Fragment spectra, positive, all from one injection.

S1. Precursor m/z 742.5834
peak 184.0710 122
peak 233.2257 50 = C17H29+
peak 245.2223 47 = C18H29+
peak 250.2516 103 = C17H32N+
peak 262.2522 999 = C18H32N+
peak 263.2556 283
peak 280.2637 147
peak 299.0613 58
peak 300.2906 56
peak 532.5097 90
peak 544.5082 248 = C36H66NO2+
peak 545.5118 116
peak 546.5218 63 = C36H68NO2+
peak 562.5183 270 = C36H68NO3+
peak 563.5237 72
peak 601.5214 85
peak 724.5771 96
ID: C42H80NO9+; most likely C42H79NO9 as [M+H]+. No structure assigned. Class: Sphingolipids. It comes off at 628 s.

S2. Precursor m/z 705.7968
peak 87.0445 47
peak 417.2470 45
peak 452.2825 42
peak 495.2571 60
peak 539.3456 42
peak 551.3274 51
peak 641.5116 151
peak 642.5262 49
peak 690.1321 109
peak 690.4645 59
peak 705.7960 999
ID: Unassigned. It comes off at 721 s.

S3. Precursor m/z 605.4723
peak 109.0987 28
peak 127.1095 26 = C8H15O+
peak 183.1735 66 = C12H23O+
peak 383.3145 212 = C23H43O4+
peak 384.3168 65
peak 405.2978 136
peak 406.2943 37
peak 433.3265 36 = C25H46NaO4+
peak 439.3765 138 = C27H51O4+
peak 440.3716 29
peak 461.3579 102 = C27H50NaO4+
peak 605.4742 999 = precursor
ID: C35H66NaO6+; most likely C35H66O6 as [M+Na]+. No structure assigned. Class: Glycerolipids. It comes off at 738 s.

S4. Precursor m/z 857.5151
peak 283.0174 999
peak 284.0245 66
peak 575.5023 196 = C37H67O4+
peak 576.5073 141
peak 577.5063 64
peak 597.4862 54 = C39H65O4+
peak 601.5145 92
peak 857.5129 276 = precursor
ID: C43H79NaO13P+; most likely C43H79O13P as [M+Na]+. No structure assigned. Class: Glycerophospholipids. It comes off at 792 s.

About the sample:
Source given for the study: food metagenome
MS platform: maXis
Preparation in this study: Ethanol extraction of food; C18 reversed-phase UHPLC, Bruker maXis Impact QTOF, positive polarity LC-MS/MS.
Study design: Untargeted LC-MS/MS metabolomics of commercial candy and confectionery products from the Global FoodOmics project. Each food item is extracted with ethanol and compared across product types; blanks and a standard mix are included.
Method: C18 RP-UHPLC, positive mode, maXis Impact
Extract: ethanol
Material: 3_MUSKETEERS_Bar
Dataset: GFOP - Food - Plate23 candy complex
Tags: Global FoodOmics, GFOP, food, candy, complex foods, metabolome
